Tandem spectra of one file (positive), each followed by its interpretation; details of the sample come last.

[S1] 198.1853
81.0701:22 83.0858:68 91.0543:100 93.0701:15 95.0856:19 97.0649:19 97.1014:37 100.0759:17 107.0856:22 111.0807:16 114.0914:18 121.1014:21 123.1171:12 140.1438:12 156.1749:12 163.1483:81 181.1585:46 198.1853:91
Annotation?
Composition C12H24NO+; not identified further. Estimated probability 1.00. RT = 3.6 min.
Peak formulas, by exact mass: m/z 81.0701 C6H9+ loss of C6H15NO; m/z 83.0858 C6H11+ loss of C6H13NO; m/z 91.0543 C7H7+ loss of C5H17NO; m/z 93.0701 C7H9+ loss of C5H15NO; m/z 95.0856 C7H11+ loss of C5H13NO; m/z 97.0649 C6H9O+ loss of C6H15N; m/z 97.1014 C7H13+ loss of C5H11NO; m/z 100.0759 C5H10NO+ loss of C7H14; m/z 107.0856 C8H11+ loss of C4H13NO; m/z 111.0807 C7H11O+ loss of C5H13N; m/z 114.0914 C6H12NO+ loss of C6H12; m/z 121.1014 C9H13+ loss of C3H11NO; m/z 123.1171 C9H15+ loss of C3H9NO; m/z 140.1438 C9H18N+ loss of C3H6O; m/z 156.1749 C10H22N+ loss of C2H2O; m/z 163.1483 C12H19+ loss of H2O + NH3; m/z 181.1585 C12H21O+ loss of NH3; m/z 198.1853 precursor

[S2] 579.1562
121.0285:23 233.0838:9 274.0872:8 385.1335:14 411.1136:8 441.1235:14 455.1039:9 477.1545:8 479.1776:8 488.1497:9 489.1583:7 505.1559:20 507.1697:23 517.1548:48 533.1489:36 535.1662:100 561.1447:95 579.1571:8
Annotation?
Ion C36H23N2O6+, likely [M+H]+ of C36H22N2O6; structure open. Estimated probability 0.94. RT = 3.6 min.
Peak formulas, by exact mass: m/z 121.0285 C7H5O2+; m/z 274.0872 C18H12NO2+; m/z 385.1335 C27H17N2O+ loss of C9H6O5; m/z 411.1136 C28H15N2O2+ loss of C8H8O4; m/z 441.1235 C29H17N2O3+ loss of C7H6O3; m/z 455.1039 C29H15N2O4+ loss of C7H8O2; m/z 479.1776 C33H23N2O2+ loss of C3O4; m/z 505.1559 C34H21N2O3+ loss of C2H2O3; m/z 507.1697 C34H23N2O3+ loss of C2O3; m/z 517.1548 C35H21N2O3+ loss of CH2O3; m/z 533.1489 C35H21N2O4+ loss of CH2O2; m/z 535.1662 C35H23N2O4+ loss of CO2; m/z 561.1447 C36H21N2O5+ loss of H2O; m/z 579.1571 precursor

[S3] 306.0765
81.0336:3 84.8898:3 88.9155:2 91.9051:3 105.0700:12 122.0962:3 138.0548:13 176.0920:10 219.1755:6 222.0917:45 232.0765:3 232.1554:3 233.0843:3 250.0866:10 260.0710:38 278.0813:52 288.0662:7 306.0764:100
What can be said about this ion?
Ion C18H12NO4+, likely [M+H]+ of C18H11NO4; structure open. Estimated probability 0.91. RT = 3.7 min.
Peak formulas, by exact mass: m/z 81.0336 C5H5O+; m/z 222.0917 C15H12NO+ loss of C3O3; m/z 232.0765 C16H10NO+ loss of C2H2O3; m/z 250.0866 C16H12NO2+ loss of C2O2; m/z 260.0710 C17H10NO2+ loss of CH2O2; m/z 278.0813 C17H12NO3+ loss of CO; m/z 288.0662 C18H10NO3+ loss of H2O; m/z 306.0764 precursor

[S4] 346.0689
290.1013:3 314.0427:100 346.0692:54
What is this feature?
Ion C18H13NNaO5+, likely [M+Na]+ of C18H13NO5; structure open. Another ion of the same compound would help confirm this. Estimated probability 0.93. RT = 3.7 min.
Peak formulas, by exact mass: m/z 314.0427 C17H9NNaO4+ loss of CH4O; m/z 346.0692 precursor

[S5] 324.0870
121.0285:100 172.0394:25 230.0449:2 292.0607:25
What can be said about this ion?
Ion C18H14NO5+, likely [M+H]+ of C18H13NO5; structure open. Estimated probability 0.99. RT = 3.7 min.
Structure candidates for C18H13NO5 [M+H]+, most likely first: COC(=O)c1ccccc1NC=C1C(=O)Oc2ccccc2C1=O (in silico), p=14%; not listed, p=86%
Peak formulas, by exact mass: m/z 121.0285 C7H5O2+; m/z 172.0394 C10H6NO2+ loss of C8H8O3; m/z 292.0607 C17H10NO4+ loss of CH4O

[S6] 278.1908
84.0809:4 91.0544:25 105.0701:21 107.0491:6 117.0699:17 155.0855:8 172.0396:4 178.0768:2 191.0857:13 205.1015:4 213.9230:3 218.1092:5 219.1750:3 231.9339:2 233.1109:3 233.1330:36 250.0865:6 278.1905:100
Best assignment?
Composition C20H24N+; not identified further. Class: Dibenzocycloheptenes. Estimated probability 1.00. RT = 3.7 min.
Peak formulas, by exact mass: m/z 84.0809 C5H10N+ loss of C15H14; m/z 91.0544 C7H7+ loss of C13H17N; m/z 105.0701 C8H9+ loss of C12H15N; m/z 117.0699 C9H9+ loss of C11H15N; m/z 155.0855 C12H11+ loss of C8H13N; m/z 191.0857 C15H11+ loss of C5H13N; m/z 205.1015 C16H13+ loss of C4H11N; m/z 218.1092 C17H14+•; m/z 233.1330 C18H17+ loss of C2H7N; m/z 278.1905 precursor

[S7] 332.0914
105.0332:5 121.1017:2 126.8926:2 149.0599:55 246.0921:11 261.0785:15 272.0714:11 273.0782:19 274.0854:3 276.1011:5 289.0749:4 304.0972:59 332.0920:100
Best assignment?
Composition C20H14NO4+; not identified further. Estimated probability 1.00. RT = 3.7 min.
Structure candidates, most likely first: Sanguinarine, C[n+]1cc2c3c(ccc2c2ccc4cc5c(cc4c21)OCO5)OCO3 as [M]+, p=12%; COc1cccc2c1oc(=O)c1nc3c(cc12)COc1ccccc1-3 as [M+H]+, p=5%; Cc1c2ccc3c(c2c[n+]2ccc4cc5c(cc4c12)OCO5)OCO3 as [M]+, p=5%; COc1ccc(-c2oc3c(c2CC(=O)O)c(=O)[nH]c2ccccc23)cc1 as [M+H-H2O]+, p=4%; COc1ccc2c(c1)-c1nc3c(=O)oc4ccccc4c3cc1CO2 as [M+H]+, p=4%; not listed, p=70%
Peak formulas, by exact mass: m/z 105.0332 C7H5O+; m/z 246.0921 C17H12NO+ loss of C3H2O3; m/z 261.0785 C17H11NO2+•; m/z 272.0714 C18H10NO2+ loss of C2H4O2; m/z 273.0782 C18H11NO2+•; m/z 304.0972 C19H14NO3+ loss of CO; m/z 332.0920 precursor

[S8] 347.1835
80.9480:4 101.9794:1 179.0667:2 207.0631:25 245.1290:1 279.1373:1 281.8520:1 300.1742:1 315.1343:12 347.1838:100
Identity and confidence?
Composition C18H28NaO5+; not identified further. Another ion of the same compound would help confirm this. Estimated probability 0.95. RT = 3.8 min.
Peak formulas, by exact mass: m/z 207.0631 C9H12NaO4+ loss of C9H16O; m/z 347.1838 precursor

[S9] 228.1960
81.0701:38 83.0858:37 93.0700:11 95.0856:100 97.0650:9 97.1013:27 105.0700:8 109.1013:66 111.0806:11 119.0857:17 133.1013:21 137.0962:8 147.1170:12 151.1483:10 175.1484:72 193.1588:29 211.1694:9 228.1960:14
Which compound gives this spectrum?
Composition C13H26NO2+; not identified further. Class: Fatty Acyls. Estimated probability 1.00. RT = 3.8 min.
Peak formulas, by exact mass: m/z 81.0701 C6H9+ loss of C7H17NO2; m/z 83.0858 C6H11+ loss of C7H15NO2; m/z 93.0700 C7H9+ loss of C6H17NO2; m/z 95.0856 C7H11+ loss of C6H15NO2; m/z 97.0650 C6H9O+ loss of C7H17NO; m/z 97.1013 C7H13+ loss of C6H13NO2; m/z 105.0700 C8H9+ loss of C5H17NO2; m/z 109.1013 C8H13+ loss of C5H13NO2; m/z 111.0806 C7H11O+ loss of C6H15NO; m/z 119.0857 C9H11+ loss of C4H15NO2; m/z 133.1013 C10H13+ loss of C3H13NO2; m/z 147.1170 C11H15+ loss of C2H11NO2; m/z 151.1483 C11H19+ loss of C2H7NO2; m/z 175.1484 C13H19+ loss of 2 H2O + NH3; m/z 193.1588 C13H21O+ loss of H2O + NH3; m/z 211.1694 C13H23O2+ loss of NH3; m/z 228.1960 precursor

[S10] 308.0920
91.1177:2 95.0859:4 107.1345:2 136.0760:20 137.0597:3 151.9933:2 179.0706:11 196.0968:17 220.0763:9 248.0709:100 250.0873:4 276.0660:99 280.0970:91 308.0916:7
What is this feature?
Composition C18H14NO4+; not identified further. Estimated probability 1.00. RT = 3.8 min.
Peak formulas, by exact mass: m/z 220.0763 C15H10NO+ loss of C3H4O3; m/z 248.0709 C16H10NO2+ loss of C2H4O2; m/z 250.0873 C16H12NO2+ loss of C2H2O2; m/z 276.0660 C17H10NO3+ loss of CH4O; m/z 280.0970 C17H14NO3+ loss of CO; m/z 308.0916 precursor

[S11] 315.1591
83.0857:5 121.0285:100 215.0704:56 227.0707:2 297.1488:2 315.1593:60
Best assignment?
Composition C19H23O4+; not identified further. Class: Benzene and substituted derivatives. Estimated probability 1.00. RT = 3.9 min.
Peak formulas, by exact mass: m/z 83.0857 C6H11+; m/z 121.0285 C7H5O2+ loss of C12H18O2; m/z 215.0704 C13H11O3+ loss of C6H12O; m/z 315.1593 precursor

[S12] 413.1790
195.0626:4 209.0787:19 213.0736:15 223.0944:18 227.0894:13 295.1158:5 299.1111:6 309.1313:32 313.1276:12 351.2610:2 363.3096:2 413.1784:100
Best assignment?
Ion C18H30NaO9+, likely [M+Na]+ of C18H30O9; structure open. Estimated probability 0.99. RT = 3.9 min.
Structure candidates for C18H30O9 [M+Na]+, most likely first: CCOC(=O)CC(C)OC(=O)CC(C)OC(=O)CC(C)OC(=O)CC(C)O (in silico), p=19%; not listed, p=81%
Peak formulas, by exact mass: m/z 195.0626 C8H12NaO4+; m/z 209.0787 C9H14NaO4+; m/z 213.0736 C8H14NaO5+; m/z 223.0944 C10H16NaO4+ loss of C8H14O5; m/z 227.0894 C9H16NaO5+ loss of C9H14O4; m/z 295.1158 C13H20NaO6+ loss of C5H10O3; m/z 299.1111 C12H20NaO7+ loss of C6H10O2; m/z 309.1313 C14H22NaO6+ loss of C4H8O3; m/z 313.1276 C15H21O7+ loss of C3H9NaO2; m/z 413.1784 precursor

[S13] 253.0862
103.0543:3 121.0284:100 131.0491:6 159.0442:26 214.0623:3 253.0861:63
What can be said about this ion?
Composition C16H13O3+; not identified further. Class: Benzene and substituted derivatives. Estimated probability 1.00. RT = 3.9 min.
Peak formulas, by exact mass: m/z 121.0284 C7H5O2+ loss of C9H8O; m/z 131.0491 C9H7O+ loss of C7H6O2; m/z 159.0442 C10H7O2+ loss of C6H6O; m/z 253.0861 precursor

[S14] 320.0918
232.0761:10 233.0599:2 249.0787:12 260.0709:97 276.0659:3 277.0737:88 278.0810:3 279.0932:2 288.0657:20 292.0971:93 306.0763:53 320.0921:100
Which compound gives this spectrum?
Composition C19H14NO4+; not identified further. Estimated probability 1.00. RT = 3.9 min.
Peak formulas, by exact mass: m/z 232.0761 C16H10NO+ loss of C3H4O3; m/z 249.0787 C16H11NO2+•; m/z 260.0709 C17H10NO2+ loss of C2H4O2; m/z 277.0737 C17H11NO3+•; m/z 288.0657 C18H10NO3+ loss of CH4O; m/z 292.0971 C18H14NO3+ loss of CO; m/z 306.0763 C18H12NO4+ loss of CH2; m/z 320.0921 precursor

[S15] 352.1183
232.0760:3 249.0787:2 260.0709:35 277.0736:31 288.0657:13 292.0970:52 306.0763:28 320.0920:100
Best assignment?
Composition C20H18NO5+; not identified further. Estimated probability 1.00. RT = 4.0 min.
Peak formulas, by exact mass: m/z 260.0709 C17H10NO2+ loss of C3H8O3; m/z 277.0736 C17H11NO3+•; m/z 288.0657 C18H10NO3+ loss of C2H8O2; m/z 292.0970 C18H14NO3+ loss of C2H4O2; m/z 306.0763 C18H12NO4+ loss of C2H6O; m/z 320.0920 C19H14NO4+ loss of CH4O

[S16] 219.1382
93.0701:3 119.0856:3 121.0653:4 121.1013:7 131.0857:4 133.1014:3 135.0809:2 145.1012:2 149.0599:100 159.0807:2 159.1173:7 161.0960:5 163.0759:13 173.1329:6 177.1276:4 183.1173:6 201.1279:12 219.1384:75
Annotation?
Composition C14H19O2+; not identified further. Estimated probability 1.00. RT = 4.0 min.
Peak formulas, by exact mass: m/z 121.1013 C9H13+ loss of C5H6O2; m/z 131.0857 C10H11+ loss of C4H8O2; m/z 149.0599 C9H9O2+ loss of C5H10; m/z 159.1173 C12H15+ loss of C2H4O2; m/z 161.0960 C11H13O+ loss of C3H6O; m/z 163.0759 C10H11O2+ loss of C4H8; m/z 173.1329 C13H17+ loss of CH2O2; m/z 183.1173 C14H15+ loss of 2 H2O; m/z 201.1279 C14H17O+ loss of H2O; m/z 219.1384 precursor

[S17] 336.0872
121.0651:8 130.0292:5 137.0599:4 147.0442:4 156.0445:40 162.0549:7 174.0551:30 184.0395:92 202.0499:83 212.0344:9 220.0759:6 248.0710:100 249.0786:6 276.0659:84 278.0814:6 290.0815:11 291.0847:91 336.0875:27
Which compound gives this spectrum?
Composition C19H14NO5+; not identified further. Estimated probability 0.99. RT = 4.0 min.
Peak formulas, by exact mass: m/z 156.0445 C10H6NO+ loss of C9H8O4; m/z 162.0549 C9H8NO2+ loss of C10H6O3; m/z 174.0551 C10H8NO2+ loss of C9H6O3; m/z 184.0395 C11H6NO2+ loss of C8H8O3; m/z 202.0499 C11H8NO3+ loss of C8H6O2; m/z 220.0759 C15H10NO+ loss of C4H4O4; m/z 248.0710 C16H10NO2+ loss of C3H4O3; m/z 276.0659 C17H10NO3+ loss of C2H4O2; m/z 278.0814 C17H12NO3+ loss of C2H2O2; m/z 290.0815 C18H12NO3+ loss of CH2O2; m/z 336.0875 precursor

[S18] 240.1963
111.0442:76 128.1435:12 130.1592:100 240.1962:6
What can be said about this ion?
Ion C14H26NO2+, likely [M+H]+ of C14H25NO2; structure open. Estimated probability 0.92. RT = 4.0 min.
Structure candidates for C14H25NO2 [M+H]+, most likely first: [5-[(octylamino)methyl]furan-2-yl]methanol, CCCCCCCCNCc1ccc(CO)o1, p=45%; [5-[(dibutylamino)methyl]furan-2-yl]methanol, CCCCN(CCCC)Cc1ccc(CO)o1, p=24%; [5-[[bis(2-methylpropyl)amino]methyl]furan-2-yl]methanol, CC(C)CN(Cc1ccc(CO)o1)CC(C)C, p=4%; not listed, p=27%
Peak formulas, by exact mass: m/z 111.0442 C6H7O2+ loss of C8H19N; m/z 128.1435 C8H18N+ loss of C6H8O2; m/z 130.1592 C8H20N+ loss of C6H6O2; m/z 240.1962 precursor

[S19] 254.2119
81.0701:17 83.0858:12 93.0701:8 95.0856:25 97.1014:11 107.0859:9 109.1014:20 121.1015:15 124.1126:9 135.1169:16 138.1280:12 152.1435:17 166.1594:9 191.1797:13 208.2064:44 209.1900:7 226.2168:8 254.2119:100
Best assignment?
Composition C15H28NO2+; not identified further. Estimated probability 0.99. RT = 4.1 min.
Peak formulas, by exact mass: m/z 81.0701 C6H9+ loss of C9H19NO2; m/z 83.0858 C6H11+ loss of C9H17NO2; m/z 93.0701 C7H9+ loss of C8H19NO2; m/z 95.0856 C7H11+ loss of C8H17NO2; m/z 97.1014 C7H13+ loss of C8H15NO2; m/z 107.0859 C8H11+ loss of C7H17NO2; m/z 109.1014 C8H13+ loss of C7H15NO2; m/z 121.1015 C9H13+ loss of C6H15NO2; m/z 124.1126 C8H14N+ loss of C7H14O2; m/z 135.1169 C10H15+ loss of C5H13NO2; m/z 138.1280 C9H16N+ loss of C6H12O2; m/z 152.1435 C10H18N+ loss of C5H10O2; m/z 166.1594 C11H20N+ loss of C4H8O2; m/z 191.1797 C14H23+ loss of CH5NO2; m/z 208.2064 C14H26N+ loss of CH2O2; m/z 209.1900 C14H25O+ loss of CH3NO; m/z 226.2168 C14H28NO+ loss of CO; m/z 254.2119 precursor

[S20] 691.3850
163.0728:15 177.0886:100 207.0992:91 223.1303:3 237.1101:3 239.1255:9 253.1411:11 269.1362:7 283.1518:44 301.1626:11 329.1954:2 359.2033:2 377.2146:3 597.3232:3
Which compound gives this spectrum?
Not annotated. RT = 4.1 min

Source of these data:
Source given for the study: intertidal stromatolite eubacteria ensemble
Acquired on: Q Exactive
Preparation in this study: Stromatolite extracts and Combiflash C18 fractions analysed by LC-MS/MS on a Q Exactive.
Sample: setting: intertidal pool
Project: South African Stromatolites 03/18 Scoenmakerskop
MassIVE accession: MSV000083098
